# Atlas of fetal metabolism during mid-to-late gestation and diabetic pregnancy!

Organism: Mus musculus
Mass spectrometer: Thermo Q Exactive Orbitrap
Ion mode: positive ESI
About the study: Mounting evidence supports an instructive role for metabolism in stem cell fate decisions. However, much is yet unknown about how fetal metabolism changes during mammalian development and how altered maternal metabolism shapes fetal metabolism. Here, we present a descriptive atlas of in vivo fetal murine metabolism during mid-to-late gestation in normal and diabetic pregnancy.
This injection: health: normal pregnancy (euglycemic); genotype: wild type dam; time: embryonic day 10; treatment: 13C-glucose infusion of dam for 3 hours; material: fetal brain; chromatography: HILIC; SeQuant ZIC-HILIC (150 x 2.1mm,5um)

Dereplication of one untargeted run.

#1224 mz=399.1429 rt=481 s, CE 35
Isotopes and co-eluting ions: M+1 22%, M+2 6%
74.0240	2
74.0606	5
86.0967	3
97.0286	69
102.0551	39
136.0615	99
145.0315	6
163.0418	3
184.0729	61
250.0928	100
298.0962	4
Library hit: S-adenosyl-L-methionine; C15H22N6O5S; [M+H]+; C[S+](CCC(N)C(=O)[O-])CC1OC(n2cnc3c(N)ncnc32)C(O)C1O. (Nucleosides, nucleotides, and analogues / 5-deoxyribonucleosides).
Peak formulas, by exact mass: 298.0962 C11H16N5O3S+; 250.0928 C10H12N5O3+; 163.0418 C6H11O3S+; 145.0315 C6H9O2S+; 102.0551 C4H8NO2+; 97.0286 C5H5O2+; 74.0606 C3H8NO+; 74.0240 C2H4NO2+

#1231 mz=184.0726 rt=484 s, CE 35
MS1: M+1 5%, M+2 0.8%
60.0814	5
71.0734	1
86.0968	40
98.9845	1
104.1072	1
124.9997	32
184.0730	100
Ion formula C5H15NO4P+; adduct and structure open.
Peak formulas, by exact mass: 184.0730 precursor; 124.9997 C2H6O4P+ loss of C3H9N; 86.0968 C5H12N+ loss of H3PO4; 60.0814 C3H10N+

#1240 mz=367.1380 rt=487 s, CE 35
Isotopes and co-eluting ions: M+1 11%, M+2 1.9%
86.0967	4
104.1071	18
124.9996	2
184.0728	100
Ion formula C10H29N2O8P2+; adduct and structure open. Another ion of the same compound would help confirm this.
Peak formulas, by exact mass: 184.0728 C5H15NO4P+; 104.1071 C5H14NO+; 86.0967 C5H12N+

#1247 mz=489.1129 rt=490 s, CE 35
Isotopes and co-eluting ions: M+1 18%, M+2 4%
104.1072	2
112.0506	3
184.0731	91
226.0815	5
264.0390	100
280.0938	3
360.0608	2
Citicoline, C14H26N4O11P2, [M+H]+, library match (level 2). SMILES C[N+](C)(C)CCOP(=O)([O-])OP(=O)(O)OCC1OC(n2ccc(N)nc2=O)C(O)C1O. Class: Nucleosides, nucleotides, and analogues > Pyrimidine nucleotides.
Peak formulas, by exact mass: 226.0815 C9H12N3O4+; 112.0506 C4H6N3O+; 104.1072 C5H14NO+ choline

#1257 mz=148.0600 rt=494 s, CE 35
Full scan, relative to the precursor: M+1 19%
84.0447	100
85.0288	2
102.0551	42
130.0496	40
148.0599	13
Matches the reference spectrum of glutamic acid. Formula C5H9NO4, ion [M+H]+, structure NC(CCC(=O)O)C(=O)O. Class: Organic acids and derivatives / Carboxylic acids and derivatives.
Peak formulas, by exact mass: 148.0599 precursor; 130.0496 C5H8NO3+ loss of H2O; 102.0551 C4H8NO2+ loss of CH2O2; 85.0288 C4H5O2+ loss of CH5NO2; 84.0447 C4H6NO+ loss of CH2O2 + H2O

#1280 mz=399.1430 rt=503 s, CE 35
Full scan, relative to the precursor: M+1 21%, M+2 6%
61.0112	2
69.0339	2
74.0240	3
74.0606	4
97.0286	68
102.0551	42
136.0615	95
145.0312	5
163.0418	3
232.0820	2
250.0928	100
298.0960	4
S-adenosyl-L-methionine, C15H22N6O5S, [M+H]+, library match (level 2). SMILES OC1C(C[S+](C)CCC(N)C(=O)[O-])OC(n2cnc3c(N)ncnc32)C1O. (5-deoxyribonucleosides).
Peak formulas, by exact mass: 298.0960 C11H16N5O3S+; 250.0928 C10H12N5O3+; 163.0418 C6H11O3S+; 145.0312 C6H9O2S+; 102.0551 C4H8NO2+; 97.0286 C5H5O2+; 74.0606 C3H8NO+; 74.0240 C2H4NO2+; 69.0339 C4H5O+; 61.0112 C2H5S+

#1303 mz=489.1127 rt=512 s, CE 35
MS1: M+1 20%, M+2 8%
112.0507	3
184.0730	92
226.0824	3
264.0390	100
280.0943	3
Putatively Citicoline (C14H26N4O11P2, [M+H]+): C[N+](C)(C)CCOP(=O)([O-])OP(=O)(O)OCC1OC(n2ccc(N)nc2=O)C(O)C1O. Class: Pyrimidine nucleotides.
Peak formulas, by exact mass: 112.0507 C4H6N3O+

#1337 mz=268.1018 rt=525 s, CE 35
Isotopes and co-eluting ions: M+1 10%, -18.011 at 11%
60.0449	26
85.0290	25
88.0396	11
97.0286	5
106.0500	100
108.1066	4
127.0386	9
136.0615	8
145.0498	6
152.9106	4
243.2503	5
C9H18NO8+; most likely C9H17NO8 as [M+H]+. No structure assigned.
Peak formulas, by exact mass: 145.0498 C6H9O4+; 136.0615 C4H10NO4+; 127.0386 C6H7O3+; 106.0500 C3H8NO3+; 97.0286 C5H5O2+; 88.0396 C3H6NO2+; 85.0290 C4H5O2+; 60.0449 C2H6NO+
Structure candidates for C9H17NO8 [M+H]+, most likely first: O-(alpha-mannosyl)-serine, NC(COC1OC(CO)C(O)C(O)C1O)C(=O)O: 0.15; O=C(O)C(CO)NC1OC(CO)C(O)C(O)C1O: 0.15; something else: 0.70

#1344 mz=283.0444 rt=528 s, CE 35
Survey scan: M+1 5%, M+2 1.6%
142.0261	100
Ion formula C4H17N2O8P2+; adduct and structure open.
Peak formulas, by exact mass: 142.0261 C2H9NO4P+

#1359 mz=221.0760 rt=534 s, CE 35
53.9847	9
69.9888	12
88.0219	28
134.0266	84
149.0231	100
Unassigned.

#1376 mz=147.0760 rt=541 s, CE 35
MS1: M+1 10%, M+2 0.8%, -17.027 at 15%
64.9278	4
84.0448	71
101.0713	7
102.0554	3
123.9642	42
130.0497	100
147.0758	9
C5H11N2O3+; most likely C5H10N2O3 as [M+H]+. No structure assigned.
Peak formulas, by exact mass: 147.0758 precursor; 130.0497 C5H8NO3+ loss of NH3; 101.0713 C4H9N2O+ loss of CH2O2; 84.0448 C4H6NO+ loss of CH5NO2
Structure candidates for C5H10N2O3 [M+H]+, most likely first: Glutamine, NC(=O)CCC(N)C(=O)O: 0.44; something else: 0.56

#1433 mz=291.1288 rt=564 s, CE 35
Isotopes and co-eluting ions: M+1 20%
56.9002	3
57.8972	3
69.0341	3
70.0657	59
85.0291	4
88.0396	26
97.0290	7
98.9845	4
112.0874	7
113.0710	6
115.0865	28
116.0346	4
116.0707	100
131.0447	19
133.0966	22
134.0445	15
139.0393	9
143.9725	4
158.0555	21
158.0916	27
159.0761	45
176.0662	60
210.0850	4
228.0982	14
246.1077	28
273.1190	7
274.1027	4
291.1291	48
[M+H]+ of C10H18N4O6: Argininosuccinic acid, N=C(NCCCC(N)C(=O)O)NC(CC(=O)O)C(=O)O. Likely class: Carboxylic acids and derivatives.
Peak formulas, by exact mass: 291.1291 precursor; 274.1027 C10H16N3O6+ loss of NH3; 273.1190 C10H17N4O5+ loss of H2O; 246.1077 C9H16N3O5+ loss of CH3NO; 228.0982 C9H14N3O4+ loss of CH5NO2; 176.0662 C5H10N3O4+; 159.0761 C6H11N2O3+; 158.0916 C6H12N3O2+; 158.0555 C5H8N3O3+; 139.0393 C7H7O3+; 134.0445 C4H8NO4+; 133.0966 C5H13N2O2+; 131.0447 C4H7N2O3+; 116.0707 C5H10NO2+; 115.0865 C5H11N2O+; 113.0710 C5H9N2O+; 112.0874 C5H10N3+; 97.0290 C5H5O2+; 88.0396 C3H6NO2+; 85.0291 C4H5O2+; 70.0657 C4H8N+
Structure candidates for C10H18N4O6 [M+H]+, most likely first: Argininosuccinic acid, N=C(NCCCC(N)C(=O)O)NC(CC(=O)O)C(=O)O: 0.99; something else: 0.01
